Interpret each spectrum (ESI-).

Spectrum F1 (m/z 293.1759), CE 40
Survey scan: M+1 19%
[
221.1541 = 9999 "C14H21O2- (loss of C3H4O2)"
236.1048 = 7011 "C13H16O4-•"
220.1462 = 5439 "C14H20O2-•"
293.1770 = 4714 "precursor"
193.1590 = 4243 "C13H21O- (loss of C4H4O3)"
192.1152 = 2296 "C12H16O2-•"
136.0880 = 1858
96.9586 = 1815
249.1851 = 1761 "C16H25O2- (loss of CO2)"
205.1235 = 625 "C13H17O2- (loss of C4H8O2)"
177.0910 = 624 "C11H13O2- (loss of C6H12O2)"
71.0127 = 495
221.1293 = 488
194.1619 = 407
58.9971 = 312
221.8636 = 312
139.0348 = 310
89.0716 = 303
70.0203 = 289
102.9054 = 277
]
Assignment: Formula only (level 4): ion C17H25O4-; adduct uncertain. Observed at 3.8 min.

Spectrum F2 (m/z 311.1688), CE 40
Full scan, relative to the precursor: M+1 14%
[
311.1690 = 9999 "precursor"
183.0113 = 3957 "C8H7O3S- (loss of C9H20)"
128.9176 = 510
197.0254 = 389
184.0168 = 386
117.0361 = 368
]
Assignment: Ion C17H27O3S-, likely [M-H]- of C17H28O3S; structure open. Class: Benzene and substituted derivatives. (p = 0.93). Observed at 3.3 min.
Possible structures for C17H28O3S [M-H]- (probability): 42% 4-undecylbenzenesulfonic acid, CCCCCCCCCCCc1ccc(S(=O)(=O)O)cc1; 4% 4-undecan-3-ylbenzenesulfonic acid, CCCCCCCCC(CC)c1ccc(S(=O)(=O)O)cc1; 3% C11-LAS, CCCCCCC(CCCC)c1ccc(S(=O)(=O)O)cc1; 51% none of these

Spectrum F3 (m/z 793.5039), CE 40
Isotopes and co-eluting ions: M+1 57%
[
279.2331 = 9999 "C18H31O2-"
301.7993 = 8324
303.2331 = 8251 "C20H31O2-"
793.4996 = 6572 "precursor"
281.2480 = 3542 "C18H33O2-"
253.2180 = 2380 "C16H29O2-"
78.9580 = 1816
301.2152 = 1799
152.9953 = 1614 "C3H6O5P-"
290.8048 = 1544
569.8152 = 1492
544.8558 = 1385
504.9449 = 1337
113.8791 = 1332
59.0124 = 1225
]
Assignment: phosphatidylglycerol (or its isomer BMP); PG 18:2_20:4; C44H75O10P; [M-H]-. Observed at 3.9 min.

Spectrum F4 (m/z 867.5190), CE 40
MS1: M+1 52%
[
329.2487 = 9999 "C22H33O2-"
327.2329 = 9730 "C22H31O2-"
867.5179 = 3427 "precursor"
283.2441 = 2326
285.2588 = 1831 "C21H33-"
301.7896 = 1484
152.9947 = 1404 "C3H6O5P-"
667.8144 = 899
662.7092 = 736
466.4575 = 688
93.9131 = 687
78.9578 = 674
]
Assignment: Level 3: PG 22:5_22:6 | C50H77O10P | [M-H]-. Observed at 3.9 min.

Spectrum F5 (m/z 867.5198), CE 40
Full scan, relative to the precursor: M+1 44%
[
329.2485 = 9999 "C22H33O2-"
327.2336 = 6991 "C22H31O2-"
283.2425 = 2788 "C21H31-"
867.5221 = 2639 "precursor"
78.9578 = 1474
152.9945 = 1077
61.9872 = 705
301.7903 = 672
744.2753 = 611
136.8771 = 485
]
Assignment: Lipid: PG 22:5_22:6 (C50H77O10P, [M-H]-). Observed at 3.8 min.

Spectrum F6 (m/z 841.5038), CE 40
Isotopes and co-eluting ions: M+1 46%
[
303.2323 = 9999 "C20H31O2-"
327.2327 = 6132 "C22H31O2-"
301.7963 = 2439
841.5040 = 1955 "precursor"
283.2432 = 1582 "C21H31-"
262.7889 = 1056
78.9580 = 965 "O3P-"
]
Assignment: Ion C48H74O10P-, likely [M-H]- of C48H75O10P; structure open. Class: Glycerophospholipids. (p = 0.97). Observed at 3.7 min.

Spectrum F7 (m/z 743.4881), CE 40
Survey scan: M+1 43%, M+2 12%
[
253.2171 = 9999 "C16H29O2-"
279.2327 = 9521 "C18H31O2-"
743.4886 = 3569 "precursor"
301.7947 = 575
152.9949 = 471 "C3H6O5P-"
253.2483 = 308
78.9581 = 287
253.1858 = 249
251.2031 = 229
279.1967 = 201
59.0129 = 164
279.2060 = 159
723.2216 = 157
129.8306 = 152
281.2480 = 151
136.8533 = 129
]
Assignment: Head-group and chain ions give phosphatidylglycerol (or its isomer BMP): PG 16:1_18:2, C40H73O10P, [M-H]-. Observed at 3.8 min.

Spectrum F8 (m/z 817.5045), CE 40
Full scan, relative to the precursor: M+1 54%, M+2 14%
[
279.2331 = 9999 "C18H31O2-"
327.2332 = 4340 "C22H31O2-"
283.2432 = 1577 "C21H31-"
817.5064 = 1556 "precursor"
152.9953 = 1081 "C3H6O5P-"
301.7809 = 756
220.2614 = 715
475.7877 = 698
127.9846 = 659
]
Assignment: Level 3: PG 18:2_22:6 | C46H75O10P | [M-H]-. Observed at 3.8 min.

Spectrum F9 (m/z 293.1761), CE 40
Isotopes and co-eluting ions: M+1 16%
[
221.1543 = 9999 "C14H21O2- (loss of C3H4O2)"
236.1052 = 7367 "C13H16O4-•"
293.1768 = 6371 "precursor"
193.1592 = 5912 "C13H21O- (loss of C4H4O3)"
220.1464 = 5195 "C14H20O2-•"
136.0881 = 3015
192.1147 = 2409 "C12H16O2-•"
96.9593 = 1905
249.1868 = 1474
177.0922 = 949 "C11H13O2- (loss of C6H12O2)"
71.0127 = 895
205.1227 = 653 "C13H17O2- (loss of C4H8O2)"
99.0076 = 530
93.1305 = 491
57.9795 = 427
]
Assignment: Formula only (level 4): ion C17H25O4-; adduct uncertain. Observed at 3.3 min.

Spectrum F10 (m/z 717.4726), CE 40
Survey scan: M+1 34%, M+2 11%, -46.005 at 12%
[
253.2171 = 9999 "C16H29O2-"
717.4722 = 1515 "precursor"
78.9580 = 352
301.7977 = 306
225.1851 = 256
281.2478 = 223
508.0260 = 177
]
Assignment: Composition C38H70O10P-; not identified further. Class: Glycerophospholipids. (p = 1.00). Observed at 3.7 min.

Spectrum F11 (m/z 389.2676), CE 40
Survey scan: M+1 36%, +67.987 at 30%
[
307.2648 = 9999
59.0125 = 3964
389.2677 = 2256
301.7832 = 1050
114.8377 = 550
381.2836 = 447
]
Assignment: Not annotated. Observed at 3.2 min.

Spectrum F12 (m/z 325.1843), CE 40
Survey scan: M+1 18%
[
325.1848 = 9999 "precursor"
183.0115 = 4065 "C8H7O3S- (loss of C10H22)"
61.9871 = 649
197.0282 = 413 "C9H9O3S- (loss of C9H20)"
216.0093 = 372
]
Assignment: Composition C18H29O3S-; not identified further. Class: Benzene and substituted derivatives. (p = 1.00). Observed at 3.6 min.

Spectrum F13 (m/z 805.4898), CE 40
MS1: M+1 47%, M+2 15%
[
805.4888 = 9999 "precursor"
78.9577 = 7865
281.2493 = 4721 "C18H33O2-"
253.2176 = 4138 "C16H29O2-"
241.0120 = 3266 "C6H10O8P-"
152.9951 = 2832 "C3H6O5P-"
225.1861 = 2822 "C14H25O2-"
267.2334 = 2737 "C17H31O2-"
96.9685 = 1870
327.2331 = 1254 "C22H31O2-"
301.8124 = 1096
301.7736 = 973
718.5099 = 889
251.9233 = 525
421.8784 = 521
155.0558 = 520 "C4H11O6-"
259.0216 = 504 "C6H12O9P-"
]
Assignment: Level 3: PI 32:2 | C41H75O13P | [M-H]-. Observed at 3.9 min.

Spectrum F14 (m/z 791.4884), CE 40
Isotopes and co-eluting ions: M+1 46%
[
253.2178 = 9999 "C16H29O2-"
327.2328 = 6899 "C22H31O2-"
301.7903 = 5561
791.4866 = 3325 "precursor"
251.2017 = 3252 "C16H27O2-"
59.0128 = 2341
283.2426 = 1571 "C21H31-"
152.9948 = 1465 "C3H6O5P-"
329.2475 = 1315 "C22H33O2-"
57.9933 = 1014
]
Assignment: Head-group and chain ions give phosphatidylglycerol (or its isomer BMP): PG 16:1_22:6, C44H73O10P, [M-H]-. Observed at 3.8 min.

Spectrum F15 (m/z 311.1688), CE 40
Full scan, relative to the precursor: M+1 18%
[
311.1686 = 9999 "precursor"
183.0112 = 4907 "C8H7O3S- (loss of C9H20)"
301.7838 = 1175
184.0204 = 505 "C8H8O3S-•"
223.2069 = 434 "C15H27O- (loss of C2O2S)"
218.8241 = 385
53.9114 = 384
]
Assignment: Ion C17H27O3S-, likely [M-H]- of C17H28O3S; structure open. Class: Benzene and substituted derivatives. (p = 0.94). Observed at 3.1 min.
Possible structures for C17H28O3S [M-H]- (probability): 13% 4-undecan-3-ylbenzenesulfonic acid, CCCCCCCCC(CC)c1ccc(S(=O)(=O)O)cc1; 11% 4-undecan-6-ylbenzenesulfonic acid, CCCCCC(CCCCC)c1ccc(S(=O)(=O)O)cc1; 7% C11-LAS, CCCCCCC(CCCC)c1ccc(S(=O)(=O)O)cc1; 7% 4-undecan-2-ylbenzenesulfonic acid, CCCCCCCCCC(C)c1ccc(S(=O)(=O)O)cc1; 62% none of these

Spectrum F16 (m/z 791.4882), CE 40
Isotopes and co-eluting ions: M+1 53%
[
253.2171 = 9999 "C16H29O2-"
327.2332 = 5263 "C22H31O2-"
791.4863 = 2180 "precursor"
283.2431 = 1442 "C21H31-"
152.9949 = 552 "C3H6O5P-"
78.9579 = 510
59.0126 = 420
253.1861 = 240
229.1963 = 205
327.2741 = 146
72.0803 = 140
174.8600 = 133
]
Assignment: [M-H]- of PG 16:1_22:6, C44H73O10P (rule-based lipid annotation). Observed at 3.7 min.

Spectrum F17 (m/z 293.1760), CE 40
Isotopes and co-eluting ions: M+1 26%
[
221.1544 = 9999 "C14H21O2- (loss of C3H4O2)"
236.1052 = 6850 "C13H16O4-•"
193.1590 = 6489 "C13H21O- (loss of C4H4O3)"
293.1770 = 6410 "precursor"
220.1462 = 5131 "C14H20O2-•"
96.9589 = 3598
136.0882 = 2517
192.1147 = 2362 "C12H16O2-•"
249.1864 = 1698 "C16H25O2- (loss of CO2)"
71.0128 = 978
79.9565 = 812
205.1221 = 618
73.0529 = 415
]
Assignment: Formula only (level 4): ion C17H25O4-; adduct uncertain. Observed at 3.1 min.

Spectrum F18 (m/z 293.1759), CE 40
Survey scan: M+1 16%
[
221.1542 = 9999 "C14H21O2- (loss of C3H4O2)"
236.1051 = 6303 "C13H16O4-•"
293.1768 = 5239 "precursor"
220.1462 = 4697 "C14H20O2-•"
193.1593 = 4414 "C13H21O- (loss of C4H4O3)"
136.0883 = 2292 "C9H12O-•"
192.1155 = 1983 "C12H16O2-•"
96.9587 = 1907
249.1849 = 1465 "C16H25O2- (loss of CO2)"
71.0125 = 756
177.0916 = 494 "C11H13O2- (loss of C6H12O2)"
79.9566 = 454
205.1229 = 424 "C13H17O2- (loss of C4H8O2)"
56.9909 = 359
71.9548 = 340
172.9205 = 335
]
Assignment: Precursor ion composition C17H25O4-; no structure assigned. Observed at 3.6 min.

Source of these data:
Species: Homo sapiens
Mass spectrometer: Thermo Q Exactive HF hybrid Orbitrap
Treatment: mock infection (DMEM only)
Strain: A549
Material: A549 cells
Time: 4 days
Dataset: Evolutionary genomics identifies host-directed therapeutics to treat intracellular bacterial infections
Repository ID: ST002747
